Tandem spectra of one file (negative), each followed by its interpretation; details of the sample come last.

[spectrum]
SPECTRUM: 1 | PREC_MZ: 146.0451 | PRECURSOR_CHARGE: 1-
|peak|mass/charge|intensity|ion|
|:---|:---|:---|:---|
|1|102.0552|100|C4H8NO2-|
|2|128.0346|42|C5H6NO3-|
|3|146.0452|27|C5H8NO4- (precursor)|
ID: The ion is C5H8NO4-. Likely class: Carboxylic acids and derivatives. Possibly formed in the source. Confidence 1.00. Eluted at 173 s. Energy setting: 57.

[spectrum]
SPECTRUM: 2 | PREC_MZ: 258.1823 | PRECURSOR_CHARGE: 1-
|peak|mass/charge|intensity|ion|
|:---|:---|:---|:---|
|1|258.1823|100|C12H24N3O3- (precursor)|
|2|145.0977|22|C6H13N2O2-|
|3|214.1923|14|C11H24N3O-|
|4|129.1022|3|C6H13N2O-|
|5|127.1136|2||
|6|87.9257|2||
ID: C12H24N3O3-; most likely C12H25N3O3 as [M-H]-. No structure assigned. Likely class: Carboxylic acids and derivatives. Confidence 0.99. Eluted at 172 s. Energy setting: 57.
Possible structures for C12H25N3O3 [M-H]- (probability): isoleucyl-lysine, CCC(C)C(N)C(=O)NC(CCCCN)C(=O)O, p=19%; leucyllysine, CC(C)CC(N)C(=O)NC(CCCCN)C(=O)O, p=12%; 2-amino-6-(6-aminohexanoylamino)hexanoic acid, NCCCCCC(=O)NCCCCC(N)C(=O)O, p=4%; something else, p=65%

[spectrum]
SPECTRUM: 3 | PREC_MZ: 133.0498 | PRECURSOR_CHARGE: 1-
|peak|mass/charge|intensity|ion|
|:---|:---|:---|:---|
|1|133.0498|100|C5H9O4- (precursor)|
|2|71.0128|96|C3H3O2-|
|3|87.0079|40|C3H3O3-|
|4|87.0442|37|C4H7O2-|
|5|124.8640|19||
ID: The ion is C5H9O4-. Confidence 0.92. Eluted at 145 s. Energy setting: 57.

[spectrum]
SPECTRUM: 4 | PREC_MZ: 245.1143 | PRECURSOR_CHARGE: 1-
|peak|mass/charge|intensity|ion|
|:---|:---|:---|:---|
|1|245.1141|100|C10H17N2O5- (precursor)|
|2|129.1025|66|C6H13N2O-|
|3|130.0866|32|C6H12NO2-|
|4|201.1239|23|C9H17N2O3-|
|5|115.0030|18|C4H3O4-|
|6|88.0396|17|C3H6NO2-|
|7|71.0130|10|C3H3O2-|
|8|227.1042|6|C10H15N2O4-|
|9|112.0760|4|C6H10NO-|
|10|157.1344|4|C8H17N2O-|
|11|183.1142|3|C9H15N2O2-|
ID: The ion is C10H17N2O5-. Confidence 1.00. Eluted at 157 s. Energy setting: 57.

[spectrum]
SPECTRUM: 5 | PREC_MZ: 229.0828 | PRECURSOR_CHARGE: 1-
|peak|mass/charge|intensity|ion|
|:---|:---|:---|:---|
|1|185.0564|100|C7H9N2O4-|
|2|141.0664|28|C6H9N2O2-|
|3|125.0350|17|C5H5N2O2-|
|4|71.0128|12|C3H3O2-|
|5|113.0347|9|C4H5N2O2-|
|6|229.0829|9|C9H13N2O5- (precursor)|
|7|83.0242|8|C3H3N2O-|
|8|191.8694|6||
|9|135.8897|5||
|10|99.0188|5|C3H3N2O2-|
ID: C9H13N2O5-; most likely C9H14N2O5 as [M-H]-. No structure assigned. Confidence 0.99. Eluted at 149 s. Energy setting: 57.
Possible structures for C9H14N2O5 [M-H]- (probability): CC(O)C1NC(=O)C(CCC(=O)O)NC1=O (in silico), p=22%; something else, p=78%

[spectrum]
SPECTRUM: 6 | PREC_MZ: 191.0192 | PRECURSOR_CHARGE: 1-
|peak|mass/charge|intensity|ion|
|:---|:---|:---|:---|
|1|111.0079|100|C5H3O3-|
|2|87.0079|52|C3H3O3-|
|3|85.0284|32|C4H5O2-|
|4|191.0181|11|C6H7O7- (precursor)|
|5|129.0188|8|C5H5O4-|
|6|57.0334|6|C3H5O-|
|7|131.0452|6||
|8|125.0705|5||
|9|77.0863|4||
|10|74.0235|4||
ID: Citric acid, C6H8O7, [M-H]-, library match (level 2). SMILES O=C(O)CC(O)(CC(=O)O)C(=O)O. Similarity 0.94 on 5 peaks. Eluted at 177 s. Energy setting: 57.

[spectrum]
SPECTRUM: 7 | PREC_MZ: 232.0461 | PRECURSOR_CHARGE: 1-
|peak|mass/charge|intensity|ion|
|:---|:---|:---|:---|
|1|87.0079|100|C3H3O3-|
|2|99.9249|86||
|3|144.0294|83|C5H6NO4-|
|4|100.0396|65|C4H6NO2-|
|5|232.0461|59|C8H10NO7- (precursor)|
|6|187.9411|46||
|7|115.9198|44||
|8|214.0353|36|C8H8NO6-|
|9|175.9412|25||
|10|143.9511|19||
|11|116.9279|18||
|12|72.0444|16|C3H6NO-|
|13|170.0460|16|C7H8NO4-|
|14|84.0077|12|C3H2NO2-|
|15|144.9229|12||
|16|98.0597|9|C5H8NO-|
|17|109.0979|8||
|18|186.0410|8|C7H8NO5-|
ID: The ion is C8H10NO7-. Confidence 0.99. Eluted at 159 s. Energy setting: 57.

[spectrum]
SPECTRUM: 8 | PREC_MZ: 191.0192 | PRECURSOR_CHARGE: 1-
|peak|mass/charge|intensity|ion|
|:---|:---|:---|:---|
|1|111.0079|100|C5H3O3-|
|2|87.0079|38|C3H3O3-|
|3|191.0193|25|C6H7O7- (precursor)|
|4|85.0286|21|C4H5O2-|
|5|129.0186|6|C5H5O4-|
|6|57.0336|6|C3H5O-|
ID: Level 2: Citric acid | C6H8O7 | [M-H]- | O=C(O)CC(O)(CC(=O)O)C(=O)O. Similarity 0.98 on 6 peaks. Eluted at 173 s. Energy setting: 57.

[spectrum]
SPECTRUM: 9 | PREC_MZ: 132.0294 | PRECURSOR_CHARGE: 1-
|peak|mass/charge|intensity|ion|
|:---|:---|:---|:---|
|1|88.0395|100|C3H6NO2-|
|2|132.0295|33|C4H6NO4- (precursor)|
|3|115.0029|30|C4H3O4-|
|4|71.0126|13|C3H3O2-|
|5|114.0191|4||
ID: The ion is C4H6NO4-. Likely class: Carboxylic acids and derivatives. Possibly formed in the source. Confidence 0.92. Eluted at 178 s. Energy setting: 57.

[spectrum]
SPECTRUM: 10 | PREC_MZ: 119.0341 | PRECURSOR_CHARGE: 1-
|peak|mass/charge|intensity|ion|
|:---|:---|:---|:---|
|1|119.0339|100|C4H7O4- (precursor)|
|2|71.0129|40|C3H3O2-|
|3|73.0282|23|C3H5O2-|
|4|64.9357|17||
ID: The ion is C4H7O4-. Confidence 0.92. Eluted at 151 s. Energy setting: 57.

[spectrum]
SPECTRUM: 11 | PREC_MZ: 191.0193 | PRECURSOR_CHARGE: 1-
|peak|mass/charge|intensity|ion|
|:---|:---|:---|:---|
|1|111.0079|100|C5H3O3-|
|2|87.0079|47|C3H3O3-|
|3|85.0286|27|C4H5O2-|
|4|191.0193|21|C6H7O7- (precursor)|
|5|57.0337|6|C3H5O-|
|6|129.0185|6|C5H5O4-|
ID: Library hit: Citric acid; C6H8O7; [M-H]-; O=C(O)CC(O)(CC(=O)O)C(=O)O. Eluted at 155 s. Energy setting: 57.

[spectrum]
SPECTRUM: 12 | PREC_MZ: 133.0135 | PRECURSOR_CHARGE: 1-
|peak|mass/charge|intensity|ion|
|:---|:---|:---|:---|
|1|115.0028|100|C4H3O4-|
|2|71.0129|65|C3H3O2-|
|3|133.0136|25|C4H5O5- (precursor)|
|4|72.9922|17|C2HO3-|
|5|115.9201|14||
|6|89.0236|9|C3H5O3-|
|7|57.9253|4||
ID: The ion is C4H5O5-. Likely class: Hydroxy acids and derivatives. Confidence 1.00. Eluted at 165 s. Energy setting: 57.

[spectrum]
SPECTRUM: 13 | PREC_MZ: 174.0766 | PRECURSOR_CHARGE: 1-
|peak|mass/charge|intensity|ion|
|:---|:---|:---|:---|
|1|130.0866|100|C6H12NO2-|
|2|156.0659|82|C7H10NO3-|
|3|174.0766|45|C7H12NO4- (precursor)|
|4|99.9248|4||
ID: The ion is C7H12NO4-. Likely class: Carboxylic acids and derivatives. Confidence 1.00. Eluted at 159 s. Energy setting: 57.

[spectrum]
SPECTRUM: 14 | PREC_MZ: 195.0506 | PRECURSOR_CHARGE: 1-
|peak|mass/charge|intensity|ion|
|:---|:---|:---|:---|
|1|195.0506|100|C6H11O7- (precursor)|
|2|75.0079|79|C2H3O3-|
|3|129.0185|17|C5H5O4-|
|4|59.0129|14|C2H3O2-|
|5|177.0399|11|C6H9O6-|
|6|71.0128|7|C3H3O2-|
|7|87.0079|7|C3H3O3-|
|8|89.0231|5|C3H5O3-|
|9|99.0076|5|C4H3O3-|
|10|72.9920|5|C2HO3-|
|11|85.0284|4|C4H5O2-|
|12|101.0238|2|C4H5O3-|
ID: Formula C6H12O7, ion [M-H]-. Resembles Gluconic acid (O=C(O)C(O)C(O)C(O)C(O)CO) but not peak for peak; possibly an isomer. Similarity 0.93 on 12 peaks. Eluted at 166 s. Energy setting: 57.

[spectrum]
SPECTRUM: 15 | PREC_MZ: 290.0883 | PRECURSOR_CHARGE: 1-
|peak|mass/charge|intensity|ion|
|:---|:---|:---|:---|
|1|128.0345|100|C5H6NO3-|
|2|200.0560|50|C8H10NO5-|
|3|170.0453|23|C7H8NO4-|
|4|290.0882|18|C11H16NO8- (precursor)|
|5|98.0604|13|C5H8NO-|
|6|230.0667|5|C9H12NO6-|
|7|84.0448|3||
|8|101.0237|3||
ID: C11H16NO8-; most likely C11H17NO8 as [M-H]-. No structure assigned. Confidence 0.99. Eluted at 165 s. Energy setting: 57.
Possible structures for C11H17NO8 [M-H]- (probability): N-Fructosyl pyroglutamate, O=C(O)C1CCC(=O)N1CC1(O)OC(CO)C(O)C1O, p=30%; O=C(O)C1CCC(=O)N1CC1(O)OCC(O)C(O)C1O, p=17%; O=C(CN1C(=O)CCC1C(=O)O)C(O)C(O)C(O)CO, p=5%; something else, p=48%

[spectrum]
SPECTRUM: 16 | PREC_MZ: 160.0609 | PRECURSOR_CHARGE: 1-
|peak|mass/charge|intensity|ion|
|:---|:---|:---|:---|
|1|118.0502|100|C4H8NO3-|
|2|58.0289|79|C2H4NO-|
|3|160.0611|42|C6H10NO4- (precursor)|
|4|142.0503|21|C6H8NO3-|
|5|116.0708|10|C5H10NO2-|
|6|112.0403|9|C5H6NO2-|
|7|98.0241|8|C4H4NO2-|
|8|94.9038|7||
|9|66.8944|7||
|10|54.9683|7||
ID: C6H10NO4-; most likely C6H11NO4 as [M-H]-. No structure assigned. Confidence 0.98. Eluted at 153 s. Energy setting: 57.
Possible structures for C6H11NO4 [M-H]- (probability): 2-acetamido-4-hydroxybutanoic acid, CC(=O)NC(CCO)C(=O)O, p=25%; something else, p=75%

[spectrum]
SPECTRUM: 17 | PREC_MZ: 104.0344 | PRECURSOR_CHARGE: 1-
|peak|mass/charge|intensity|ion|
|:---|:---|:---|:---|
|1|74.0238|100|C2H4NO2-|
|2|72.0082|55|C2H2NO2-|
|3|104.0345|34|C3H6NO3- (precursor)|
|4|63.9508|5||
ID: The ion is C3H6NO3-. Possibly formed in the source. Confidence 0.92. Eluted at 172 s. Energy setting: 57.

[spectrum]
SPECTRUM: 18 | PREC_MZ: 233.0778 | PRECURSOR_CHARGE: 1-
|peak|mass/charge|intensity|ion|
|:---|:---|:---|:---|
|1|171.0404|100|C6H7N2O4-|
|2|215.0666|94|C8H11N2O5-|
|3|233.0774|72|C8H13N2O6- (precursor)|
|4|74.0236|51|C2H4NO2-|
|5|128.0343|50|C5H6NO3-|
|6|100.9723|30||
|7|200.0944|29||
|8|65.9167|29||
ID: Ion formula probably C8H13N2O6-. Likely class: Carboxylic acids and derivatives. Confidence 0.85. Eluted at 179 s. Energy setting: 57.
Possible structures for C8H14N2O6 [M-H]- (probability): NC(CCC(=O)NC(CO)C(=O)O)C(=O)O, p=15%; H-glu-ser-oh, NC(CCC(=O)O)C(=O)NC(CO)C(=O)O, p=9%; NC(CO)C(=O)OC(=O)C(N)CCC(=O)O, p=9%; aspartylthreonine, CC(O)C(NC(=O)C(N)CC(=O)O)C(=O)O, p=9%; something else, p=58%

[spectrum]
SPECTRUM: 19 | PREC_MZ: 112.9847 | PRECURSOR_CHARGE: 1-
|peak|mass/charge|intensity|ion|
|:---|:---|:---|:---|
|1|68.9948|100|CF3-|
|2|112.9847|3|C2F3O2- (precursor)|
ID: C2F3O2-; most likely C2HF3O2 as [M-H]-. No structure assigned. Likely class: Carboxylic acids and derivatives. Confidence 0.97. Eluted at 173 s. Energy setting: 57.
Possible structures for C2HF3O2 [M-H]- (probability): Trifluoroacetic acid, O=C(O)C(F)(F)F, p=47%; 2,2-difluoro-2-hydroxyacetyl fluoride, O=C(F)C(O)(F)F, p=5%; something else, p=48%

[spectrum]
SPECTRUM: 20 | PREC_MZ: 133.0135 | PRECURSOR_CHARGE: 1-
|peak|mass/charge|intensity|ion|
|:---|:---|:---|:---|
|1|115.0029|100|C4H3O4-|
|2|71.0129|66|C3H3O2-|
|3|133.0135|24|C4H5O5- (precursor)|
|4|72.9922|18|C2HO3-|
|5|115.9197|12||
|6|89.0237|6|C3H5O3-|
ID: The ion is C4H5O5-. Confidence 0.92. Eluted at 160 s. Energy setting: 57.

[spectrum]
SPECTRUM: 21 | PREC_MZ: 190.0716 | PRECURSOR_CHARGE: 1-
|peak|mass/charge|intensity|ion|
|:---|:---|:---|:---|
|1|146.0452|100|C5H8NO4-|
|2|102.0552|32|C4H8NO2-|
|3|190.0718|22|C7H12NO5- (precursor)|
|4|74.0235|9|C2H4NO2-|
|5|128.0342|7|C5H6NO3-|
|6|58.0286|6|C2H4NO-|
|7|110.0235|4||
|8|89.0232|3||
ID: The ion is C7H12NO5-. Likely class: Carboxylic acids and derivatives. Confidence 1.00. Eluted at 146 s. Energy setting: 57.

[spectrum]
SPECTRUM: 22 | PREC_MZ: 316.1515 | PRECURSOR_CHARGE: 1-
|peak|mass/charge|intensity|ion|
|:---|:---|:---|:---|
|1|316.1512|100|C13H22N3O6- (precursor)|
|2|128.0347|41|C5H6NO3-|
|3|298.1416|23|C13H20N3O5-|
|4|102.0553|21|C4H8NO2-|
|5|187.1085|20|C8H15N2O3-|
|6|281.1140|16|C13H17N2O5-|
|7|130.0865|13|C6H12NO2-|
|8|88.0396|12|C3H6NO2-|
|9|155.8578|8||
|10|128.1234|7||
|11|186.1247|7||
ID: C13H22N3O6-; most likely C13H23N3O6 as [M-H]-. No structure assigned. Confidence 0.97. Eluted at 158 s. Energy setting: 57.
Possible structures for C13H23N3O6 [M-H]- (probability): Leu-Gly-Glu, CC(C)CC(N)C(=O)NCC(=O)NC(CCC(=O)O)C(=O)O, p=4%; Gly-Ile-Glu, CCC(C)C(NC(=O)CN)C(=O)NC(CCC(=O)O)C(=O)O, p=4%; Gly-Leu-Glu, CC(C)CC(NC(=O)CN)C(=O)NC(CCC(=O)O)C(=O)O, p=3%; something else, p=89%

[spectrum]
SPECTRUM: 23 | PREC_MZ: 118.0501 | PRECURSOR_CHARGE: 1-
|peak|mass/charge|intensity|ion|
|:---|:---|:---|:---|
|1|74.0239|100|C2H4NO2- glycinate|
|2|72.0082|54|C2H2NO2-|
|3|118.0499|28|C4H8NO3- (precursor)|
|4|100.9253|12||
ID: Best structure, with high confidence: threonine, CC(O)C(N)C(=O)O (C4H9NO3, [M-H]-). Confidence 0.93. Eluted at 166 s. Energy setting: 57.
Possible structures for C4H9NO3 [M-H]- (probability): threonine, CC(O)C(N)C(=O)O, p=93%; something else, p=7%

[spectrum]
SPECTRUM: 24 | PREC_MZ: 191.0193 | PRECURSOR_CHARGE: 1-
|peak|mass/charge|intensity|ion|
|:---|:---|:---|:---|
|1|111.0079|100|C5H3O3-|
|2|87.0079|41|C3H3O3-|
|3|191.0192|24|C6H7O7- (precursor)|
|4|85.0286|23|C4H5O2-|
|5|129.0183|7|C5H5O4-|
|6|57.0337|6|C3H5O-|
ID: [M-H]- of Citric acid (C6H8O7); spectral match. O=C(O)CC(O)(CC(=O)O)C(=O)O. Eluted at 168 s. Energy setting: 57.

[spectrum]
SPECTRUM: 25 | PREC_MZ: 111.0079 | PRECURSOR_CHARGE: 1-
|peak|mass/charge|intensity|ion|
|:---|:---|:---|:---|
|1|111.0079|100|C5H3O3- (precursor)|
|2|67.0179|32|C4H3O-|
|3|108.0911|9||
|4|74.0686|8||
ID: C5H3O3-; most likely C5H4O3 as [M-H]-. No structure assigned. Confidence 0.90. Eluted at 173 s. Energy setting: 57.
Possible structures for C5H4O3 [M-H]- (probability): 3-Furoic acid, O=C(O)c1ccoc1, p=36%; 2-Furoic acid, O=C(O)c1ccco1, p=6%; something else, p=58%

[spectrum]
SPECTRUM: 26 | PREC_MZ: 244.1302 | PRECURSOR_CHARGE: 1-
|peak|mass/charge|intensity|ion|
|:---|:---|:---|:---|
|1|244.1304|100|C10H18N3O4- (precursor)|
|2|226.1199|33|C10H16N3O3-|
|3|115.0871|20|C5H11N2O-|
|4|129.1029|17|C6H13N2O-|
|5|182.1298|16|C9H16N3O-|
|6|96.0085|10|C4H2NO2-|
|7|70.0291|9|C3H4NO-|
|8|127.0508|9|C5H7N2O2-|
|9|114.0190|8|C4H4NO3-|
|10|58.0291|6|C2H4NO-|
|11|74.0239|5|C2H4NO2-|
|12|196.8702|4||
ID: The ion is C10H18N3O4-. Confidence 1.00. Eluted at 164 s. Energy setting: 57.

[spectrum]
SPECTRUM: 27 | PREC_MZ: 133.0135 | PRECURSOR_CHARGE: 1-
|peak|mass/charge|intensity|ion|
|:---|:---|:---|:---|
|1|115.0028|100|C4H3O4-|
|2|71.0129|63|C3H3O2-|
|3|115.9197|37||
|4|133.0132|25|C4H5O5- (precursor)|
|5|72.9918|14|C2HO3-|
|6|89.0236|11|C3H5O3-|
|7|99.9248|9||
ID: The ion is C4H5O5-. Confidence 0.92. Eluted at 170 s. Energy setting: 57.

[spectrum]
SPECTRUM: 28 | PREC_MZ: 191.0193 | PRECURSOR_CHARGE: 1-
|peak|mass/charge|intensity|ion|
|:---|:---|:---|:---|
|1|111.0079|100|C5H3O3-|
|2|87.0079|47|C3H3O3-|
|3|191.0193|26|C6H7O7- (precursor)|
|4|85.0286|24|C4H5O2-|
|5|129.0185|7|C5H5O4-|
|6|57.0337|6|C3H5O-|
ID: [M-H]-, C6H8O7, O=C(O)CC(O)(CC(=O)O)C(=O)O, Citric acid [level 2]. Eluted at 164 s. Energy setting: 57.

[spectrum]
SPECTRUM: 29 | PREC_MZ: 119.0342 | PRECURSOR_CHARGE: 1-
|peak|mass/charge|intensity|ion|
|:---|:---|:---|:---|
|1|119.0339|100|C4H7O4- (precursor)|
|2|71.0129|69|C3H3O2-|
|3|73.0285|68|C3H5O2-|
|4|59.0130|19|C2H3O2-|
|5|87.0076|18|C3H3O3-|
|6|85.0612|11||
ID: The ion is C4H7O4-. Confidence 0.92. Eluted at 143 s. Energy setting: 57.

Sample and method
MS platform: Thermo Q Exactive HF hybrid Orbitrap
Sample: treatment: Betaxololhydrochloride; dose: 20 µM; material: bacterial growth medium; medium: Brain Heart Infusion; run type: medium control; chromatography: HILIC; ACQUITY UPLC BEH Amide (150 x 2.1mm,1.7um)
Dataset: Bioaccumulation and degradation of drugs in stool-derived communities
